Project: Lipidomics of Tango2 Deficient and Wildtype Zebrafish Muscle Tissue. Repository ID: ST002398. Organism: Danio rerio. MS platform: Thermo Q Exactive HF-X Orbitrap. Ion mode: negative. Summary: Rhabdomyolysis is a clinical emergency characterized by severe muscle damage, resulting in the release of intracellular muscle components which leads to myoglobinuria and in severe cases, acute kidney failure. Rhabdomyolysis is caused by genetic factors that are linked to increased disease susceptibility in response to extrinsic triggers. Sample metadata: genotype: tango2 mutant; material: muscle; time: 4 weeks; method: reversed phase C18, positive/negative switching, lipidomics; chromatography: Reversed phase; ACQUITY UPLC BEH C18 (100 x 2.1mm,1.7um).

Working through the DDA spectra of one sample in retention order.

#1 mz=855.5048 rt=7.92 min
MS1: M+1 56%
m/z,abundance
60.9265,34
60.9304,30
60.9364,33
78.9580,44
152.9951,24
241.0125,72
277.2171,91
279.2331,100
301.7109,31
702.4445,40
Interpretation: [M-H]- of PI 18:2_18:3, C45H77O13P (rule-based lipid annotation).
Peak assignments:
  702.4445 C44H63O5P-•
  241.0125 C6H10O8P-

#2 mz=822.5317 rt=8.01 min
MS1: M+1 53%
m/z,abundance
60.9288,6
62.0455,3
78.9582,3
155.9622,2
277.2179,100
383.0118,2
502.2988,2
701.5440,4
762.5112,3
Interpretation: [M+HCOO]- of PC 18:3_18:3, C44H76NO8P (rule-based lipid annotation).
Peak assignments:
  277.2179 C18H29O2-

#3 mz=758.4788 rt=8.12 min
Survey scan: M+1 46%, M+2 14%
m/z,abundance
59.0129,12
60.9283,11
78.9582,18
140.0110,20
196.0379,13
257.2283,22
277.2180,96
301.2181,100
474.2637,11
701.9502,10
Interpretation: Level 3: PE 18:3_20:5 | C43H70NO8P | [M-H]-.
Peak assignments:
  474.2637 C23H41NO7P-
  301.2181 C20H29O2-
  277.2180 C18H29O2-
  257.2283 C19H29-
  196.0379 C5H11NO5P-

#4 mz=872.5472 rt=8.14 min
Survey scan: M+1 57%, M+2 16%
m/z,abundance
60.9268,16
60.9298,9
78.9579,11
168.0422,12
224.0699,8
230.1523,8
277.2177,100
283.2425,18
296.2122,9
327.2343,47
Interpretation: Likely formula C48H78NO8P ([M+HCOO]-, ion C49H79NO10P-).
Peak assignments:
  327.2343 C22H31O2-
  277.2177 C18H29O2-
  224.0699 C7H15NO5P-

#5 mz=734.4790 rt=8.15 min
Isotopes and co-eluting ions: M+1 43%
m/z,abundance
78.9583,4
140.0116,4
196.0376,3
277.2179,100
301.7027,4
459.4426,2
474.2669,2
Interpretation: Level 3: PE 18:3_18:3 | C41H70NO8P | [M-H]-.
Peak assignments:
  277.2179 C18H29O2-

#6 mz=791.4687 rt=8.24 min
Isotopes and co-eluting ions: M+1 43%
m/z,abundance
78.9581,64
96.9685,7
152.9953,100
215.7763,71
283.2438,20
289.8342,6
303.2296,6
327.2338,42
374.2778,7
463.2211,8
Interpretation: PA 22:6_22:6, C47H69O8P, [M-H]-; phosphatidic acid by its class-specific fragments. Double-bond positions are not determined.
Peak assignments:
  327.2338 C22H31O2-
  283.2438 C21H31-

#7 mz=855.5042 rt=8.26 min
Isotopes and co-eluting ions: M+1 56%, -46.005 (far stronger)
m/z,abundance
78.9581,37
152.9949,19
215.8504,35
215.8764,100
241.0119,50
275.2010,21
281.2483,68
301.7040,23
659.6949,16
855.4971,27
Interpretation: [M-H]- of PI 18:1_18:4, C45H77O13P (rule-based lipid annotation).
Peak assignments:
  855.4971 C45H76O13P- precursor
  241.0119 C6H10O8P-

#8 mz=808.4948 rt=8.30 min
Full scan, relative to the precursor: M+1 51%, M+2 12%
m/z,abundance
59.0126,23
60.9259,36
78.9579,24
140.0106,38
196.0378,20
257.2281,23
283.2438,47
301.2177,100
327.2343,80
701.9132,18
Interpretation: PE 20:5_22:6, C47H72NO8P, [M-H]-; phosphatidylethanolamine by its class-specific fragments.
Peak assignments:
  327.2343 C22H31O2-
  301.2177 C20H29O2-
  283.2438 C21H31-
  257.2281 C19H29-
  196.0378 C9H8O5-•

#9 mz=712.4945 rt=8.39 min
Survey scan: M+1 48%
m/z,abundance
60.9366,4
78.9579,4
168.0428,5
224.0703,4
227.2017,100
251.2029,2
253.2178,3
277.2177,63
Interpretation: Likely formula C39H72NO8P ([M-H]-, ion C39H71NO8P-).
Peak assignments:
  277.2177 C18H29O2-
  227.2017 C14H27O2-
  224.0703 C7H15NO5P-
Ranked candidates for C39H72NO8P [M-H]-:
  CCC=CCC=CCC=CCCCCCCCC(=O)OC(COC(=O)CCCCCCCCCCCCC)COP(=O)(O)OCCN(C)C: 25%
  CCC=CCC=CCC=CCCCCCCCC(=O)OCC(COP(=O)(O)OCCN(C)C)OC(=O)CCCCCCCCCCCCC: 15%
  other: 60%

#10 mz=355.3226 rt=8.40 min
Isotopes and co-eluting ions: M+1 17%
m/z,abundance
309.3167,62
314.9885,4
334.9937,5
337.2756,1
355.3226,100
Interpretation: Ion formula C22H43O3-; adduct and structure open. May be an in-source fragment.
Peak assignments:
  355.3226 C22H43O3- precursor
  309.3167 C21H41O- (CH2O2 lost)

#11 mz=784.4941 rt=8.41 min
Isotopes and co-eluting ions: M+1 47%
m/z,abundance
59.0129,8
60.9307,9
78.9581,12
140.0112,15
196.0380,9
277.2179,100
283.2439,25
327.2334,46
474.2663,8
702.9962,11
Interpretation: [M-H]- of PE 18:3_22:6, C45H72NO8P (rule-based lipid annotation).
Peak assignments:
  474.2663 C30H36NO4-
  327.2334 C22H31O2-
  283.2439 C21H31-
  277.2179 C18H29O2-
  196.0380 C5H11NO5P-
  140.0112 C6H4O4-•

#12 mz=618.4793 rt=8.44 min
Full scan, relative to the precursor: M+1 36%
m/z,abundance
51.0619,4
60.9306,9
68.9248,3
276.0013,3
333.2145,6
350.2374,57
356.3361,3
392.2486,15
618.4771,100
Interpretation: Likely formula C34H69NO6S ([M-H]-, ion C34H68NO6S-).
Peak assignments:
  618.4771 C34H68NO6S- precursor
  392.2486 C19H38NO5S-
  356.3361 C22H46NS-
  350.2374 C17H36NO4S-
  333.2145 C20H31NOS-•
Ranked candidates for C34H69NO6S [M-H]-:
  Sulfobacin A, CC(C)CCCCCCCCCCCC(O)CC(=O)NC(CS(=O)(=O)O)C(O)CCCCCCCCCCCC(C)C: 39%
  other: 61%

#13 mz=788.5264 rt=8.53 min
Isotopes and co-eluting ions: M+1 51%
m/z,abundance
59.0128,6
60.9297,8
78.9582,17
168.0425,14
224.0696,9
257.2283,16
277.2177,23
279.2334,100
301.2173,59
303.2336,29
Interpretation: Likely formula C45H76NO8P ([M-H]-, ion C45H75NO8P-).
Peak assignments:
  303.2336 C20H31O2-
  279.2334 C18H31O2-
  277.2177 C18H29O2-
  257.2283 C19H29-
  224.0696 C7H15NO5P-
  168.0425 C8H8O4-•
Ranked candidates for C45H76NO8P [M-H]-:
  CCC=CCC=CCC=CCC=CCC=CCCCC(=O)OC(COC(=O)CCCCCCCC=CCC=CCCCCC)COP(=O)(O)OCCN(C)C: 30%
  CCC=CCC=CCC=CCC=CCC=CCCCC(=O)OCC(COP(=O)(O)OCCN(C)C)OC(=O)CCCCCCCC=CCC=CCCCCC: 27%
  other: 43%

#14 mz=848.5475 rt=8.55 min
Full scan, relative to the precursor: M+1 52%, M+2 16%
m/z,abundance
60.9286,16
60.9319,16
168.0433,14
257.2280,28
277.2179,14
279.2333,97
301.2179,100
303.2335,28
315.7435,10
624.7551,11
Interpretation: Likely formula C46H78NO8P ([M+HCOO]-, ion C47H79NO10P-). Likely class: Glycerophospholipids.
Peak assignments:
  303.2335 C20H31O2-
  301.2179 C20H29O2-
  279.2333 C18H31O2-
  277.2179 C18H29O2-
  257.2280 C19H29-
  168.0433 C4H11NO4P-

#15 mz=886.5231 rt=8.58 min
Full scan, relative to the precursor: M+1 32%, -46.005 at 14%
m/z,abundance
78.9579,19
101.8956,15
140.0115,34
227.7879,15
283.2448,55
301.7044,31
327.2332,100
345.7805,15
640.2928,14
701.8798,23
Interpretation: Ion formula C47H76F3NO9P-; adduct and structure open. Likely class: Glycerophospholipids. Another ion of the same compound would help confirm this.
Peak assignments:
  140.0115 C2H7NO4P-

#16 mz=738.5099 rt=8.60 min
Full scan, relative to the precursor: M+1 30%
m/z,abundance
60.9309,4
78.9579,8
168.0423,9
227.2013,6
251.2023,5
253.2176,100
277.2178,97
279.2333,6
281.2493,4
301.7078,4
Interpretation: Likely formula C41H74NO8P ([M-H]-, ion C41H73NO8P-).
Peak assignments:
  281.2493 C18H33O2-
  279.2333 C18H31O2-
  277.2178 C18H29O2-
  253.2176 C16H29O2-
  251.2023 C16H27O2-
Ranked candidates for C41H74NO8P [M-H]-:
  CCC=CCC=CCC=CCCCCCCCC(=O)OC(COC(=O)CCCCCCCC=CCCCCCC)COP(=O)(O)OCCN(C)C: 23%
  CCC=CCC=CCC=CCCCCCCCC(=O)OCC(COP(=O)(O)OCCN(C)C)OC(=O)CCCCCCCC=CCCCCCC: 16%
  other: 61%

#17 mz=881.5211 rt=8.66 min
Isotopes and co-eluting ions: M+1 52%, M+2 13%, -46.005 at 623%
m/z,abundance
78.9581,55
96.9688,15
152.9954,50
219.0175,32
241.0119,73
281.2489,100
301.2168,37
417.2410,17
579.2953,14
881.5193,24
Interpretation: Head-group and chain ions give phosphatidylinositol: PI 18:1_20:5, C47H79O13P, [M-H]-.
Peak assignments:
  881.5193 C47H78O13P- precursor
  579.2953 C27H48O11P-
  281.2489 C18H33O2-

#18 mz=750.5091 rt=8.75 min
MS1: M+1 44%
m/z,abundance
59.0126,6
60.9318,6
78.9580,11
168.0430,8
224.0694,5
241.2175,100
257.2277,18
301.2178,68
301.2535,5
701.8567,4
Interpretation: Likely formula C42H74NO8P ([M-H]-, ion C42H73NO8P-).
Peak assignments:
  301.2178 C20H29O2-
  257.2277 C19H29-
  241.2175 C15H29O2-
  224.0694 C7H15NO5P-
  168.0430 C4H11NO4P-
Ranked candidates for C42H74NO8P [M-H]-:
  PE-NMe2(15:0/20:5(5Z,8Z,11Z,14Z,17Z)), CCC=CCC=CCC=CCC=CCC=CCCCC(=O)OC(COC(=O)CCCCCCCCCCCCCC)COP(=O)(O)OCCN(C)C: 24%
  PE-NMe2(20:5(5Z,8Z,11Z,14Z,17Z)/15:0), CCC=CCC=CCC=CCC=CCC=CCCCC(=O)OCC(COP(=O)(O)OCCN(C)C)OC(=O)CCCCCCCCCCCCCC: 23%
  other: 53%

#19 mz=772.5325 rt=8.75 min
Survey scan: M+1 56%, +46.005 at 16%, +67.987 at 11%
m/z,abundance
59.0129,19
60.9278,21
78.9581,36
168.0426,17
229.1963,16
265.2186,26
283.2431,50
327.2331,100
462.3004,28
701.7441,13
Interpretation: Likely formula C45H76NO7P ([M-H]-, ion C45H75NO7P-).
Peak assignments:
  462.3004 C23H45NO6P-
  327.2331 C15H36O5P-
  265.2186 C17H29O2-
  229.1963 C17H25-
  168.0426 C8H8O4-•

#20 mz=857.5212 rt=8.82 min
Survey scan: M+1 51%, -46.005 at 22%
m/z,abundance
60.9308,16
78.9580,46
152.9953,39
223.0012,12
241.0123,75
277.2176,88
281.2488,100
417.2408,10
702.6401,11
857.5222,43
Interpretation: Lipid: PI 18:1_18:3 (C45H79O13P, [M-H]-).
Peak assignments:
  857.5222 C45H78O13P- precursor
  281.2488 C18H33O2-
  277.2176 C18H29O2-
  241.0123 C6H10O8P-

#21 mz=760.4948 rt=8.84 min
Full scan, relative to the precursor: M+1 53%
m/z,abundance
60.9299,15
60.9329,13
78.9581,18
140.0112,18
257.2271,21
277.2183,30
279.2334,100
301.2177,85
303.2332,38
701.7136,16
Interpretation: Fragments are those of a phosphatidylethanolamine. Mass fits PE 38:7, C43H72NO8P, as [M-H]-. Only the total of carbons and double bonds is known.
Peak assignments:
  303.2332 C20H31O2-
  301.2177 C20H29O2-
  279.2334 C18H31O2-
  277.2183 C18H29O2-
  140.0112 C6H4O4-•

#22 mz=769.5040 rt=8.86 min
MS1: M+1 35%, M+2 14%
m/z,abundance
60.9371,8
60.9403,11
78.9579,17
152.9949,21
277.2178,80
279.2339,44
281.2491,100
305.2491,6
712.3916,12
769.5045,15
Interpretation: Likely formula C42H75O10P ([M-H]-, ion C42H74O10P-).
Peak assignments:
  769.5045 C42H74O10P- precursor
  305.2491 C20H33O2-
  281.2491 C18H33O2-
  279.2339 C18H31O2-
  277.2178 C18H29O2-

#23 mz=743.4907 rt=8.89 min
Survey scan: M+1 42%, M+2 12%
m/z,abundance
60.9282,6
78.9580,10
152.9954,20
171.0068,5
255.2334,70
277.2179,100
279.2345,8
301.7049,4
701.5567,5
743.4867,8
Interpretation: Fragments are those of a phosphatidylglycerol (or its isomer BMP). Mass fits PG 16:0_18:3, C40H73O10P, as [M-H]-.
Peak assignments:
  743.4867 C40H72O10P- precursor
  279.2345 C18H31O2-
  277.2179 C18H29O2-
  255.2334 C16H31O2-
  171.0068 C3H8O6P-

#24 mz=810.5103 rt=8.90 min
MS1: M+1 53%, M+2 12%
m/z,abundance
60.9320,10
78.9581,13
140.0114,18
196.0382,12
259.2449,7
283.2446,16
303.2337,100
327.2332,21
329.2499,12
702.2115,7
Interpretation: phosphatidylethanolamine; PE 20:4_22:6; C47H74NO8P; [M-H]-.
Peak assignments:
  329.2499 C22H33O2-
  303.2337 C20H31O2-
  283.2446 C21H31-
  259.2449 C19H31-
  196.0382 C5H11NO5P-
  140.0114 C6H4O4-•

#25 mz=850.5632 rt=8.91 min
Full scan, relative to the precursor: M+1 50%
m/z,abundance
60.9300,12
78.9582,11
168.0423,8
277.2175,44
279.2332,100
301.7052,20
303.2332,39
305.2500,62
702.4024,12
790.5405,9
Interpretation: Fragments are those of a phosphatidylcholine. Mass fits PC 38:6, C46H80NO8P, as [M+HCOO]-.
Peak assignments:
  790.5405 C45H77NO8P- (C2H4O2 lost)
  305.2500 C20H33O2-
  303.2332 C20H31O2-
  279.2332 C18H31O2-

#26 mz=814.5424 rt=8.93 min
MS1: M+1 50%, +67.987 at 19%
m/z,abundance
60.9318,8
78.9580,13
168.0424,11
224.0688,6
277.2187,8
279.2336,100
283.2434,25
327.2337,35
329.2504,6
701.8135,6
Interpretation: Likely formula C47H78NO8P ([M-H]-, ion C47H77NO8P-).
Peak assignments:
  329.2504 C22H33O2-
  327.2337 C22H31O2-
  283.2434 C21H31-
  279.2336 C18H31O2-
  277.2187 C18H29O2-
Ranked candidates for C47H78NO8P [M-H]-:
  CCC=CCC=CCC=CCC=CCC=CCC=CCCC(=O)OC(COC(=O)CCCCCCCC=CCC=CCCCCC)COP(=O)(O)OCCN(C)C: 30%
  CCC=CCC=CCC=CCC=CCC=CCC=CCCC(=O)OCC(COP(=O)(O)OCCN(C)C)OC(=O)CCCCCCCC=CCC=CCCCCC: 29%
  CCC=CCC=CCC=CCC=CCC=CCCCC(=O)OCC(COP(=O)(O)OCCN(C)C)OC(=O)CCCCCCC=CCC=CCC=CCCCCC: 4%
  other: 37%

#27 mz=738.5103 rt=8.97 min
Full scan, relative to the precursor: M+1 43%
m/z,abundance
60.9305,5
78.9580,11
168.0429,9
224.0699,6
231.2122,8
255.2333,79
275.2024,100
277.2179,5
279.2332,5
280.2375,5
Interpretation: Likely formula C41H74NO8P ([M-H]-, ion C41H73NO8P-).
Peak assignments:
  279.2332 C18H31O2-
  277.2179 C18H29O2-
  275.2024 C18H27O2-
  255.2333 C16H31O2-
  231.2122 C17H27-
  224.0699 C7H15NO5P-
  168.0429 C4H11NO4P-
Ranked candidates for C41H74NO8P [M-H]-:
  CCC=CCC=CCC=CCC=CCCCCC(=O)OC(COC(=O)CCCCCCCCCCCCCCC)COP(=O)(O)OCCN(C)C: 20%
  CCC=CCC=CCC=CCC=CCCCCC(=O)OCC(COP(=O)(O)OCCN(C)C)OC(=O)CCCCCCCCCCCCCCC: 19%
  other: 61%

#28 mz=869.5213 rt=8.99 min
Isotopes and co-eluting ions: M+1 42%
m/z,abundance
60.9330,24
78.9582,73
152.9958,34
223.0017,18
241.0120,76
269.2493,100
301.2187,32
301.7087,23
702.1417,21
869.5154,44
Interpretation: Fragments are those of a phosphatidylinositol. Mass fits PI 17:0_20:5, C46H79O13P, as [M-H]-.
Peak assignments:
  869.5154 C46H78O13P- precursor
  301.2187 C20H29O2-
  269.2493 C17H33O2-
  241.0120 C6H10O8P-
  223.0017 C6H8O7P-
  152.9958 C3H6O5P-

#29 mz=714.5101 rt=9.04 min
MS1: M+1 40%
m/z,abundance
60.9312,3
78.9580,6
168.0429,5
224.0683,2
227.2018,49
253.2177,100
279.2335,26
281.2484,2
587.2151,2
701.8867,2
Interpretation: Likely formula C39H74NO8P ([M-H]-, ion C39H73NO8P-).
Peak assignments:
  279.2335 C18H31O2-
  253.2177 C16H29O2-
  227.2018 C14H27O2-
  168.0429 C4H11NO4P-
Ranked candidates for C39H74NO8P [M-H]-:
  CCCCCCC=CCCCCCCCC(=O)OCC(COP(=O)(O)OCCN(C)C)OC(=O)CCCCCCCC=CCCCCCC: 22%
  other: 78%

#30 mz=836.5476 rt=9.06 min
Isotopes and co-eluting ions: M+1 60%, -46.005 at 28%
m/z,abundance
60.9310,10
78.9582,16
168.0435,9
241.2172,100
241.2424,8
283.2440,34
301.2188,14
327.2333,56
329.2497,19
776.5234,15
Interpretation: Level 3: PC 15:0_22:6 | C45H78NO8P | [M+HCOO]-.
Peak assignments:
  329.2497 C22H33O2-
  327.2333 C22H31O2-
  301.2188 C20H29O2-
  283.2440 C21H31-
  168.0435 C4H11NO4P-

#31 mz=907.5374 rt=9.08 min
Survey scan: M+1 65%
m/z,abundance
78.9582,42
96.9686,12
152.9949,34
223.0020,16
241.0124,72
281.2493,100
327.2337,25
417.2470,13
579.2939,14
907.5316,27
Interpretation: Head-group and chain ions give phosphatidylinositol: PI 18:1_22:6, C49H81O13P, [M-H]-. Chain lengths come from the fragments; sn-positions and double-bond positions are open.
Peak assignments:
  907.5316 C49H80O13P- precursor
  327.2337 C22H31O2-
  281.2493 C18H33O2-
  241.0124 C6H10O8P-
  223.0020 C6H8O7P-

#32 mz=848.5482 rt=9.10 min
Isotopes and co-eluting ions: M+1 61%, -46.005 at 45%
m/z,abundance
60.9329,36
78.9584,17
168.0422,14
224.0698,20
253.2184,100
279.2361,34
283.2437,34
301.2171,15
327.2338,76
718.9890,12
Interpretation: Ion formula C47H79NO10P-; adduct and structure open.
Peak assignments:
  327.2338 C22H31O2-
  283.2437 C21H31-
  253.2184 C16H29O2-
  224.0698 C7H15NO5P-

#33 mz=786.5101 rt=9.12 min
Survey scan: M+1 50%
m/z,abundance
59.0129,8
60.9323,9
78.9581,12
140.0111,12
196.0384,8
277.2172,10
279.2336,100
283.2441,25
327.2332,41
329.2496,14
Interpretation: Fragments are those of a phosphatidylethanolamine. Mass fits PE 18:2_22:6, C45H74NO8P, as [M-H]-.
Peak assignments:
  329.2496 C22H33O2-
  327.2332 C22H31O2-
  283.2441 C21H31-
  279.2336 C18H31O2-
  196.0384 C5H11NO5P-
  140.0111 C6H4O4-•

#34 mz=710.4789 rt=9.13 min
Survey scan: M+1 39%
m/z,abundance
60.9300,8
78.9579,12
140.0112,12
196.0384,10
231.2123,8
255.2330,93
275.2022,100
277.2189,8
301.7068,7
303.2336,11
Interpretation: Level 3: PE 16:0_18:4 | C39H70NO8P | [M-H]-. Chain lengths come from the fragments; sn-positions and double-bond positions are open.
Peak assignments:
  303.2336 C20H31O2-
  277.2189 C18H29O2-
  275.2022 C18H27O2-
  231.2123 C17H27-
  196.0384 C5H11NO5P-
  140.0112 C6H4O4-•

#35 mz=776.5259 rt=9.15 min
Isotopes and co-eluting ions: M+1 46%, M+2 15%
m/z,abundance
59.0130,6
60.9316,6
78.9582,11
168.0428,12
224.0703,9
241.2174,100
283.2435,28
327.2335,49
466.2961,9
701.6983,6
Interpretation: Likely formula C44H76NO8P ([M-H]-, ion C44H75NO8P-).
Peak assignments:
  466.2961 C22H45NO7P-
  327.2335 C22H31O2-
  283.2435 C21H31-
  241.2174 C15H29O2-
  224.0703 C7H15NO5P-
  168.0428 C8H8O4-•
Ranked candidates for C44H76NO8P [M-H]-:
  CCC=CCC=CCC=CCC=CCC=CCC=CCCC(=O)OCC(COP(=O)(O)OCCN(C)C)OC(=O)CCCCCCCCCCCCCC: 18%
  CCC=CCC=CCC=CCC=CCC=CCC=CCCC(=O)OC(COC(=O)CCCCCCCCCCCCCC)COP(=O)(O)OCCN(C)C: 17%
  other: 65%

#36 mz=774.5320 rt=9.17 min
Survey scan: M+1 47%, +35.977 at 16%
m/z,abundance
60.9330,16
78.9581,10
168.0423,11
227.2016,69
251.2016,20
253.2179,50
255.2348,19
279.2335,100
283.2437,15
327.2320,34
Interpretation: Likely formula C40H76NO8P ([M+HCOO]-, ion C41H77NO10P-). Likely class: Glycerophospholipids.
Peak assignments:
  327.2320 C15H36O5P-
  283.2437 C21H31-
  279.2335 C18H31O2-
  255.2348 C16H31O2-
  253.2179 C16H29O2-

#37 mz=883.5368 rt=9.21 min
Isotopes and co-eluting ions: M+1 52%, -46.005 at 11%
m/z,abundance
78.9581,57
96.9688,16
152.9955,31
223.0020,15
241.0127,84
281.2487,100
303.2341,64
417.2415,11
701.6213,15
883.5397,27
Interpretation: Level 3: PI 18:1_20:4 | C47H81O13P | [M-H]-. Chain lengths come from the fragments; sn-positions and double-bond positions are open.
Peak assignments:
  883.5397 C47H80O13P- precursor
  417.2415 C21H38O6P-
  303.2341 C20H31O2-
  241.0127 C6H10O8P-
  223.0020 C6H8O7P-

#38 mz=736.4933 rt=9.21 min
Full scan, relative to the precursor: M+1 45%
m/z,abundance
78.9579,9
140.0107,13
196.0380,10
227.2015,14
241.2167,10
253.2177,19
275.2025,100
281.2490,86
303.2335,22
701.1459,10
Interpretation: Lipid: PE 18:1_18:4 (C41H72NO8P, [M-H]-).
Peak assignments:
  303.2335 C20H31O2-
  281.2490 C18H33O2-
  275.2025 C18H27O2-
  253.2177 C16H29O2-
  196.0380 C5H11NO5P-
